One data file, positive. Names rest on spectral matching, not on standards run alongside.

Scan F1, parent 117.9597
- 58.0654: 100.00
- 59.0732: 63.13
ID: Unknown. Observed at 411 s.

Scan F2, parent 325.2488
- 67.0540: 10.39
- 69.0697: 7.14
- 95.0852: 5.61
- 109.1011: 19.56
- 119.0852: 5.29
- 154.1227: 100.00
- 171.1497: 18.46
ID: C18H33N2O3+; most likely C18H32N2O3 as [M+H]+. No structure assigned. Confidence 0.86. Observed at 418 s.
Annotated peaks: 171.1497: C9H19N2O+ (loss of C9H14O2); 154.1227: C9H16NO+ (loss of C9H17NO2); 119.0852: C9H11+; 109.1011: C8H13+; 95.0852: C7H11+; 69.0697: C5H9+; 67.0540: C5H7+

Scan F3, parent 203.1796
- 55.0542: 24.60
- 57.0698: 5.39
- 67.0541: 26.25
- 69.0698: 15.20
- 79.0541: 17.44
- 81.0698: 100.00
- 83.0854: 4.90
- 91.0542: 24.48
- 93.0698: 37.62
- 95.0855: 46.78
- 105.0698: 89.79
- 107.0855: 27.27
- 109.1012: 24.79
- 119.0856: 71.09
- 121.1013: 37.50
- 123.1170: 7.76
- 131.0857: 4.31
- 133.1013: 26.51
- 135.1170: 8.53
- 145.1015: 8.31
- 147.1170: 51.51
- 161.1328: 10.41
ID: Composition C15H23+; not identified further. Confidence 1.00. Observed at 475 s.
Annotated peaks: 161.1328: C12H17+ (loss of C3H6); 147.1170: C11H15+ (loss of C4H8); 145.1015: C11H13+ (loss of C4H10); 135.1170: C10H15+ (loss of C5H8); 133.1013: C10H13+ (loss of C5H10); 131.0857: C10H11+ (loss of C5H12); 123.1170: C9H15+ (loss of C6H8); 121.1013: C9H13+ (loss of C6H10); 119.0856: C9H11+ (loss of C6H12); 109.1012: C8H13+ (loss of C7H10); 107.0855: C8H11+ (loss of C7H12); 105.0698: C8H9+ (loss of C7H14); 95.0855: C7H11+ (loss of C8H12); 93.0698: C7H9+ (loss of C8H14); 91.0542: C7H7+ (loss of C8H16); 83.0854: C6H11+ (loss of C9H12); 81.0698: C6H9+ (loss of C9H14); 79.0541: C6H7+ (loss of C9H16); 69.0698: C5H9+ (loss of C10H14); 67.0541: C5H7+ (loss of C10H16); 57.0698: C4H9+ (loss of C11H14); 55.0542: C4H7+ (loss of C11H16)

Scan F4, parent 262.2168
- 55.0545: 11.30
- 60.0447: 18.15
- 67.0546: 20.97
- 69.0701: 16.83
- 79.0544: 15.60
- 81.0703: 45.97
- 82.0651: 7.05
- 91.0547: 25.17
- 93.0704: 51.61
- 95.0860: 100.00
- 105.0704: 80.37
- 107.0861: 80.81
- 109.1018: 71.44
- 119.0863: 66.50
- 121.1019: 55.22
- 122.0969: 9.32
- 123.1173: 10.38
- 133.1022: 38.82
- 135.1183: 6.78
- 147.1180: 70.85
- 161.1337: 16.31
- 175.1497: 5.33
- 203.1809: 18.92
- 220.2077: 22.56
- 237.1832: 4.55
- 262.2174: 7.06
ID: Composition C17H28NO+; not identified further. Confidence 0.92. Observed at 498 s.
Annotated peaks: 262.2174: C17H28NO+ precursor; 123.1173: C9H15+ (loss of C8H13NO); 122.0969: C8H12N+ (loss of C9H16O); 121.1019: C9H13+ (loss of C8H15NO); 119.0863: C9H11+ (loss of C8H17NO); 109.1018: C8H13+ (loss of C9H15NO); 107.0861: C8H11+ (loss of C9H17NO); 105.0704: C8H9+ (loss of C9H19NO); 95.0860: C7H11+ (loss of C10H17NO); 93.0704: C7H9+ (loss of C10H19NO); 91.0547: C7H7+ (loss of C10H21NO); 82.0651: C5H8N+ (loss of C12H20O); 81.0703: C6H9+ (loss of C11H19NO); 79.0544: C6H7+ (loss of C11H21NO); 69.0701: C5H9+ (loss of C12H19NO); 67.0546: C5H7+ (loss of C12H21NO); 60.0447: C2H6NO+; 55.0545: C4H7+

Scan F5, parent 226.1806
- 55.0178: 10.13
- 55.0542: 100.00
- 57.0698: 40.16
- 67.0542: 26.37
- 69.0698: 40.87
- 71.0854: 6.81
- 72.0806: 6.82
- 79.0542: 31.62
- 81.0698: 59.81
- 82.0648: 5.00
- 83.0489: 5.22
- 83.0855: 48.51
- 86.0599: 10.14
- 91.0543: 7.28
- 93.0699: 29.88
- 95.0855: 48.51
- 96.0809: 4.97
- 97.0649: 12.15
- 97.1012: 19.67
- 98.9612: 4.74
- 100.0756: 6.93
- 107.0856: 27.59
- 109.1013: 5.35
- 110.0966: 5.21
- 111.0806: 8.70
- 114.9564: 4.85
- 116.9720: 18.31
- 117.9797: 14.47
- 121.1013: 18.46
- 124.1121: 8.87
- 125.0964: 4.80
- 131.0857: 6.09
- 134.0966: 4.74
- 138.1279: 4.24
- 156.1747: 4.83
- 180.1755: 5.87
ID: Composition C13H24NO2+; not identified further. Confidence 1.00. Observed at 451 s.
Annotated peaks: 180.1755: C12H22N+ (loss of CH2O2); 156.1747: C10H22N+ (loss of C3H2O2); 138.1279: C9H16N+ (loss of C4H8O2); 131.0857: C10H11+ (loss of C3H13NO2); 125.0964: C8H13O+ (loss of C5H11NO); 124.1121: C8H14N+ (loss of C5H10O2); 121.1013: C9H13+ (loss of C4H11NO2); 111.0806: C7H11O+ (loss of C6H13NO); 110.0966: C7H12N+ (loss of C6H12O2); 109.1013: C8H13+ (loss of C5H11NO2); 107.0856: C8H11+ (loss of C5H13NO2); 100.0756: C5H10NO+ (loss of C8H14O); 97.1012: C7H13+ (loss of C6H11NO2); 97.0649: C6H9O+ (loss of C7H15NO); 96.0809: C6H10N+ (loss of C7H14O2); 95.0855: C7H11+ (loss of C6H13NO2); 93.0699: C7H9+ (loss of C6H15NO2); 91.0543: C7H7+ (loss of C6H17NO2); 86.0599: C4H8NO+ (loss of C9H16O); 83.0855: C6H11+ (loss of C7H13NO2); 83.0489: C5H7O+ (loss of C8H17NO); 82.0648: C5H8N+ (loss of C8H16O2); 81.0698: C6H9+ (loss of C7H15NO2); 79.0542: C6H7+ (loss of C7H17NO2); 72.0806: C4H10N+ (loss of C9H14O2); 71.0854: C5H11+ (loss of C8H13NO2); 69.0698: C5H9+ (loss of C8H15NO2); 67.0542: C5H7+ (loss of C8H17NO2); 57.0698: C4H9+ (loss of C9H15NO2); 55.0542: C4H7+ (loss of C9H17NO2); 55.0178: C3H3O+ (loss of C10H21NO)

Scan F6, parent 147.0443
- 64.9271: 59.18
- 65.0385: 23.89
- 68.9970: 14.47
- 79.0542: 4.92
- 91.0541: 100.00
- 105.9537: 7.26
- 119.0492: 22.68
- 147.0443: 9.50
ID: Composition C9H7O2+; not identified further. Confidence 1.00. Observed at 496 s.
Annotated peaks: 147.0443: C9H7O2+ precursor; 119.0492: C8H7O+ (loss of CO); 91.0541: C7H7+ (loss of C2O2); 68.9970: C3HO2+ (loss of C6H6); 65.0385: C5H5+ (loss of C4H2O2)

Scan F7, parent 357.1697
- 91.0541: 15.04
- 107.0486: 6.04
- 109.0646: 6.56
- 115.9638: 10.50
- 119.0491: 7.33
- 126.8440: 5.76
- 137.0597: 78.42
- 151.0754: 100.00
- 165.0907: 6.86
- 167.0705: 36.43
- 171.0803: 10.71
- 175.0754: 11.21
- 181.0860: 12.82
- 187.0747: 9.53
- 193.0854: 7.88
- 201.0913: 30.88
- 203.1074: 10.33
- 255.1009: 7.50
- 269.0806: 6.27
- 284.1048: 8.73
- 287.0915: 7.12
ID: Composition C21H25O5+; not identified further. Confidence 1.00. Observed at 476 s.
Annotated peaks: 287.0915: C16H15O5+ (loss of C5H10); 269.0806: C16H13O4+ (loss of C5H12O); 255.1009: C16H15O3+ (loss of C5H10O2); 203.1074: C13H15O2+ (loss of C8H10O3); 201.0913: C13H13O2+ (loss of C8H12O3); 193.0854: C11H13O3+ (loss of C10H12O2); 187.0747: C12H11O2+ (loss of C9H14O3); 181.0860: C10H13O3+ (loss of C11H12O2); 175.0754: C11H11O2+ (loss of C10H14O3); 171.0803: C12H11O+ (loss of C9H14O4); 167.0705: C9H11O3+ (loss of C12H14O2); 165.0907: C10H13O2+ (loss of C11H12O3); 151.0754: C9H11O2+; 137.0597: C8H9O2+; 119.0491: C8H7O+; 109.0646: C7H9O+; 107.0486: C7H7O+; 91.0541: C7H7+

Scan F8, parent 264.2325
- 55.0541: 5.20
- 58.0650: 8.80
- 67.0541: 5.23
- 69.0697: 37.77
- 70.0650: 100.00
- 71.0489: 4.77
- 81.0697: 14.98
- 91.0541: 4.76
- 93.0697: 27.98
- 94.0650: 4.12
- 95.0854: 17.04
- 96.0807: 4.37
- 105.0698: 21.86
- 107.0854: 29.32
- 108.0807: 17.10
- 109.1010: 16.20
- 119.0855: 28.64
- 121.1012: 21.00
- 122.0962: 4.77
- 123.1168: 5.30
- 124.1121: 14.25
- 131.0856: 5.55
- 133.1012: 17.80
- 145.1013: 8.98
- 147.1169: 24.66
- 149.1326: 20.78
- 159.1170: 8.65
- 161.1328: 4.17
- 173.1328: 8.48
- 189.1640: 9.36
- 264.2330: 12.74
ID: C17H30NO+; most likely C17H29NO as [M+H]+. No structure assigned. Confidence 0.81. Observed at 377 s.
Annotated peaks: 264.2330: C17H30NO+ precursor; 189.1640: C14H21+ (loss of C3H9NO); 161.1328: C12H17+ (loss of C5H13NO); 149.1326: C11H17+ (loss of C6H13NO); 147.1169: C11H15+ (loss of C6H15NO); 145.1013: C11H13+ (loss of C6H17NO); 133.1012: C10H13+ (loss of C7H17NO); 131.0856: C10H11+ (loss of C7H19NO); 124.1121: C8H14N+ (loss of C9H16O); 123.1168: C9H15+ (loss of C8H15NO); 122.0962: C8H12N+ (loss of C9H18O); 121.1012: C9H13+ (loss of C8H17NO); 119.0855: C9H11+ (loss of C8H19NO); 109.1010: C8H13+ (loss of C9H17NO); 108.0807: C7H10N+ (loss of C10H20O); 107.0854: C8H11+ (loss of C9H19NO); 105.0698: C8H9+ (loss of C9H21NO); 96.0807: C6H10N+ (loss of C11H20O); 95.0854: C7H11+ (loss of C10H19NO); 94.0650: C6H8N+ (loss of C11H22O); 93.0697: C7H9+ (loss of C10H21NO); 91.0541: C7H7+ (loss of C10H23NO); 81.0697: C6H9+ (loss of C11H21NO); 71.0489: C4H7O+ (loss of C13H23N); 70.0650: C4H8N+ (loss of C13H22O); 69.0697: C5H9+ (loss of C12H21NO); 67.0541: C5H7+ (loss of C12H23NO); 58.0650: C3H8N+; 55.0541: C4H7+

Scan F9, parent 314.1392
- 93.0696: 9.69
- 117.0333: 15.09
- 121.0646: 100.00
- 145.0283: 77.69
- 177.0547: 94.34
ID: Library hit: feruloyltyramine; C18H19NO4; [M+H]+; COc1cc(C=CC(=O)NCCc2ccc(O)cc2)ccc1O. Isomers are not excluded. Class: Benzenoids > Phenols. Observed at 366 s.
Annotated peaks: 177.0547: C10H9O3+ feruloyl acylium; 145.0283: C9H5O2+ (loss of C9H15NO2); 121.0646: C8H9O+ (*CCc1ccc(O)cc1); 117.0333: C8H5O+ (loss of C10H15NO3); 93.0696: C7H9+

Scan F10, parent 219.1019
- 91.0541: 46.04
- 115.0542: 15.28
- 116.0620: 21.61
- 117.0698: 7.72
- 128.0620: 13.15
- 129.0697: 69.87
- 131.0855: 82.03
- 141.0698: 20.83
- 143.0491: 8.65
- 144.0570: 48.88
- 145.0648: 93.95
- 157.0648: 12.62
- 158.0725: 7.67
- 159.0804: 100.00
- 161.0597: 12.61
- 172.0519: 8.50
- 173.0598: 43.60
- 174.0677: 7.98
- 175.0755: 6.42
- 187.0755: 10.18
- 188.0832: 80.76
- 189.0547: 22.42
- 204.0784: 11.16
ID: Composition C13H15O3+; not identified further. Confidence 1.00. Observed at 503 s.
Annotated peaks: 204.0784: C12H12O3+•; 189.0547: C11H9O3+ (loss of C2H6); 188.0832: C12H12O2+•; 187.0755: C12H11O2+ (loss of CH4O); 175.0755: C11H11O2+ (loss of C2H4O); 173.0598: C11H9O2+ (loss of C2H6O); 161.0597: C10H9O2+ (loss of C3H6O); 159.0804: C11H11O+ (loss of C2H4O2); 157.0648: C11H9O+ (loss of C2H6O2); 145.0648: C10H9O+ (loss of C3H6O2); 144.0570: C10H8O+•; 143.0491: C10H7O+ (loss of C3H8O2); 141.0698: C11H9+ (loss of C2H6O3); 131.0855: C10H11+ (loss of C3H4O3); 129.0697: C10H9+ (loss of C3H6O3); 128.0620: C10H8+•; 117.0698: C9H9+ (loss of C4H6O3); 116.0620: C9H8+•; 115.0542: C9H7+ (loss of C4H8O3); 91.0541: C7H7+ (loss of C6H8O3)

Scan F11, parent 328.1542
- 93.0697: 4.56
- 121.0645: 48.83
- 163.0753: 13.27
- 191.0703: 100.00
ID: Composition C19H22NO4+; not identified further. Class: Cinnamic acids and derivatives. Confidence 1.00. Observed at 399 s.
Annotated peaks: 191.0703: C11H11O3+ (loss of C8H11NO); 163.0753: C10H11O2+ (loss of C9H11NO2); 121.0645: C8H9O+; 93.0697: C7H9+

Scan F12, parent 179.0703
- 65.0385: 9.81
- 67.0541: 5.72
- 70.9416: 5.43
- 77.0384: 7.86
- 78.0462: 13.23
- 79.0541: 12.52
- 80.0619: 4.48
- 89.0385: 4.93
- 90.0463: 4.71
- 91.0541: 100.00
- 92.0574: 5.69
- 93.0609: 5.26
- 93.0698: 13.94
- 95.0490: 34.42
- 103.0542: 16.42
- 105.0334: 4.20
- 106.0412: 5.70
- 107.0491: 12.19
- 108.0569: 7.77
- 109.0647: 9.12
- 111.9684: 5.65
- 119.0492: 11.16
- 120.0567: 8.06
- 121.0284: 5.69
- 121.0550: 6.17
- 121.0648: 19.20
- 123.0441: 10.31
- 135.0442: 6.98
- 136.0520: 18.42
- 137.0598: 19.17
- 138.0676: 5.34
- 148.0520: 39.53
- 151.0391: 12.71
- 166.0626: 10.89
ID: Composition C10H11O3+; not identified further. May be an in-source fragment. Confidence 1.00. Observed at 502 s.
Annotated peaks: 166.0626: C9H10O3+•; 151.0391: C8H7O3+ (loss of C2H4); 148.0520: C9H8O2+•; 137.0598: C8H9O2+ (loss of C2H2O); 136.0520: C8H8O2+•; 135.0442: C8H7O2+ (loss of C2H4O); 123.0441: C7H7O2+ (loss of C3H4O); 121.0648: C8H9O+ (loss of C2H2O2); 121.0284: C7H5O2+ (loss of C3H6O); 119.0492: C8H7O+ (loss of C2H4O2); 109.0647: C7H9O+ (loss of C3H2O2); 107.0491: C7H7O+ (loss of C3H4O2); 105.0334: C7H5O+ (loss of C3H6O2); 103.0542: C8H7+ (loss of C2H4O3); 95.0490: C6H7O+ (loss of C4H4O2); 93.0698: C7H9+ (loss of C3H2O3); 91.0541: C7H7+ (loss of C3H4O3); 89.0385: C7H5+ (loss of C3H6O3); 79.0541: C6H7+ (loss of C4H4O3); 78.0462: C6H6+•; 77.0384: C6H5+ (loss of C4H6O3); 67.0541: C5H7+ (loss of C5H4O3); 65.0385: C5H5+ (loss of C5H6O3)

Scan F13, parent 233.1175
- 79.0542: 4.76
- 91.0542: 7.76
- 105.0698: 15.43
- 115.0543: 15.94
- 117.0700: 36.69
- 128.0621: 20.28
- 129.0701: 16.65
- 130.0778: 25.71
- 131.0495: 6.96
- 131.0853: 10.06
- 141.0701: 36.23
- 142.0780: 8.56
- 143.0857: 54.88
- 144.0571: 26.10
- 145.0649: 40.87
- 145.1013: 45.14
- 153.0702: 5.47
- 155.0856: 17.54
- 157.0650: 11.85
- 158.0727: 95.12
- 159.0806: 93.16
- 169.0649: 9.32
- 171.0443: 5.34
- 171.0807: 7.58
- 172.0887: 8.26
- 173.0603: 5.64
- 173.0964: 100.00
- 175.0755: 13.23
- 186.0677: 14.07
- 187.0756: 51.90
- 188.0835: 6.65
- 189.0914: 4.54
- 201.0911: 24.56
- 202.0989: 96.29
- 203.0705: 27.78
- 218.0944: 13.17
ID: Composition C14H17O3+; not identified further. Confidence 1.00. Observed at 501 s.
Annotated peaks: 218.0944: C13H14O3+•; 203.0705: C12H11O3+ (loss of C2H6); 202.0989: C13H14O2+•; 201.0911: C13H13O2+ (loss of CH4O); 189.0914: C12H13O2+ (loss of C2H4O); 187.0756: C12H11O2+ (loss of C2H6O); 186.0677: C12H10O2+•; 175.0755: C11H11O2+ (loss of C3H6O); 173.0964: C12H13O+ (loss of C2H4O2); 173.0603: C11H9O2+ (loss of C3H8O); 171.0807: C12H11O+ (loss of C2H6O2); 171.0443: C11H7O2+ (loss of C3H10O); 169.0649: C12H9O+ (loss of C2H8O2); 159.0806: C11H11O+ (loss of C3H6O2); 158.0727: C11H10O+•; 157.0650: C11H9O+ (loss of C3H8O2); 155.0856: C12H11+ (loss of C2H6O3); 153.0702: C12H9+ (loss of C2H8O3); 145.1013: C11H13+ (loss of C3H4O3); 145.0649: C10H9O+ (loss of C4H8O2); 144.0571: C10H8O+•; 143.0857: C11H11+ (loss of C3H6O3); 141.0701: C11H9+ (loss of C3H8O3); 131.0853: C10H11+ (loss of C4H6O3); 131.0495: C9H7O+ (loss of C5H10O2); 130.0778: C10H10+•; 129.0701: C10H9+ (loss of C4H8O3); 128.0621: C10H8+•; 117.0700: C9H9+ (loss of C5H8O3); 115.0543: C9H7+ (loss of C5H10O3); 105.0698: C8H9+ (loss of C6H8O3); 91.0542: C7H7+ (loss of C7H10O3); 79.0542: C6H7+ (loss of C8H10O3)

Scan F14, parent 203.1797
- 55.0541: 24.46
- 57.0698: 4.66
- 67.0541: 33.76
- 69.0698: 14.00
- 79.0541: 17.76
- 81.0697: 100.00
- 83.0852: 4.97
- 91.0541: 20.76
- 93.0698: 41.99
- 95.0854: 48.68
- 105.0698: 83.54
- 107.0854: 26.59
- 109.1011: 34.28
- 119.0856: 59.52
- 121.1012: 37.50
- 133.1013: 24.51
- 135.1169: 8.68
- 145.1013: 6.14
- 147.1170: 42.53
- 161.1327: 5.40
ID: Composition C15H23+; not identified further. Confidence 1.00. Observed at 499 s.
Annotated peaks: 161.1327: C12H17+ (loss of C3H6); 147.1170: C11H15+ (loss of C4H8); 145.1013: C11H13+ (loss of C4H10); 135.1169: C10H15+ (loss of C5H8); 133.1013: C10H13+ (loss of C5H10); 121.1012: C9H13+ (loss of C6H10); 119.0856: C9H11+ (loss of C6H12); 109.1011: C8H13+ (loss of C7H10); 107.0854: C8H11+ (loss of C7H12); 105.0698: C8H9+ (loss of C7H14); 95.0854: C7H11+ (loss of C8H12); 93.0698: C7H9+ (loss of C8H14); 91.0541: C7H7+ (loss of C8H16); 83.0852: C6H11+ (loss of C9H12); 81.0697: C6H9+ (loss of C9H14); 79.0541: C6H7+ (loss of C9H16); 69.0698: C5H9+ (loss of C10H14); 67.0541: C5H7+ (loss of C10H16); 57.0698: C4H9+ (loss of C11H14); 55.0541: C4H7+ (loss of C11H16)

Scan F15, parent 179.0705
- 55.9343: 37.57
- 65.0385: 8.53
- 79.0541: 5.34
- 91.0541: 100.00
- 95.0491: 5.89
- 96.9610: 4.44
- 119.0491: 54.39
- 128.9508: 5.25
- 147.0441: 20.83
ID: Composition C10H11O3+; not identified further. Confidence 1.00. Observed at 354 s.
Annotated peaks: 147.0441: C9H7O2+ (loss of CH4O); 119.0491: C8H7O+ (loss of C2H4O2); 95.0491: C6H7O+ (loss of C4H4O2); 91.0541: C7H7+ (loss of C3H4O3); 79.0541: C6H7+ (loss of C4H4O3); 65.0385: C5H5+ (loss of C5H6O3)
Chance of each structure for C10H10O3 [M+H]+: Coniferyl aldehyde, COc1cc(C=CC=O)ccc1O: 0.05; CC=CC1=CC(=O)C(OC)=CC1=O (in silico): 0.05; something else: 0.90

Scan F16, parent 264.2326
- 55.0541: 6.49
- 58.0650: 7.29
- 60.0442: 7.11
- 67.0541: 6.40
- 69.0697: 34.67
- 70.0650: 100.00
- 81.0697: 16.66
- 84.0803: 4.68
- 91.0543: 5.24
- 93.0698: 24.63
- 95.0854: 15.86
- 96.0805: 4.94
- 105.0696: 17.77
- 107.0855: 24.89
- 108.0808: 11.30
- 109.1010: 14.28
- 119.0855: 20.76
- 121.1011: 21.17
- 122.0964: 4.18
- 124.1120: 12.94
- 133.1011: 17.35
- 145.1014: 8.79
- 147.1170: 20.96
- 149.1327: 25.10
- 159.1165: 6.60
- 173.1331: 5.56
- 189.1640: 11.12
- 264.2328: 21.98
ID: C17H30NO+; most likely C17H29NO as [M+H]+. No structure assigned. Confidence 0.74. Observed at 407 s.
Annotated peaks: 264.2328: C17H30NO+ precursor; 189.1640: C14H21+ (loss of C3H9NO); 149.1327: C11H17+ (loss of C6H13NO); 147.1170: C11H15+ (loss of C6H15NO); 145.1014: C11H13+ (loss of C6H17NO); 133.1011: C10H13+ (loss of C7H17NO); 124.1120: C8H14N+ (loss of C9H16O); 122.0964: C8H12N+ (loss of C9H18O); 121.1011: C9H13+ (loss of C8H17NO); 119.0855: C9H11+ (loss of C8H19NO); 109.1010: C8H13+ (loss of C9H17NO); 108.0808: C7H10N+ (loss of C10H20O); 107.0855: C8H11+ (loss of C9H19NO); 105.0696: C8H9+ (loss of C9H21NO); 96.0805: C6H10N+ (loss of C11H20O); 95.0854: C7H11+ (loss of C10H19NO); 93.0698: C7H9+ (loss of C10H21NO); 91.0543: C7H7+ (loss of C10H23NO); 84.0803: C5H10N+ (loss of C12H20O); 81.0697: C6H9+ (loss of C11H21NO); 70.0650: C4H8N+ (loss of C13H22O); 69.0697: C5H9+ (loss of C12H21NO); 67.0541: C5H7+ (loss of C12H23NO); 60.0442: C2H6NO+; 58.0650: C3H8N+; 55.0541: C4H7+

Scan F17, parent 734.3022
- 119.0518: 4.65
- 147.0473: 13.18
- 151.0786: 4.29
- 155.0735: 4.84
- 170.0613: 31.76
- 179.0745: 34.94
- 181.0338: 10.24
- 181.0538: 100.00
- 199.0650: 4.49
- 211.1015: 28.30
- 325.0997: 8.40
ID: No confident match or formula. Observed at 405 s.

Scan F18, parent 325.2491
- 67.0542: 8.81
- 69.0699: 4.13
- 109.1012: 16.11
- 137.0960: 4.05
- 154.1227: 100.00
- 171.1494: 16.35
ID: C18H33N2O3+; most likely C18H32N2O3 as [M+H]+. No structure assigned. Confidence 0.86. Observed at 366 s.
Annotated peaks: 171.1494: C9H19N2O+ (loss of C9H14O2); 154.1227: C9H16NO+ (loss of C9H17NO2); 137.0960: C9H13O+ (loss of C9H20N2O2); 109.1012: C8H13+; 69.0699: C5H9+; 67.0542: C5H7+

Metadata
Organism: Piper
Mass spectrometer: Orbitrap ID-X
Preparation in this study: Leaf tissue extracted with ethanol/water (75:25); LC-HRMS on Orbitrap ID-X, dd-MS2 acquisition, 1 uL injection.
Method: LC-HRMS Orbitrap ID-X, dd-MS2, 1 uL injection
Material: leaf
Extract: ethanol/water 75:25
Data set: Piper Plants LC-HRMS Screening
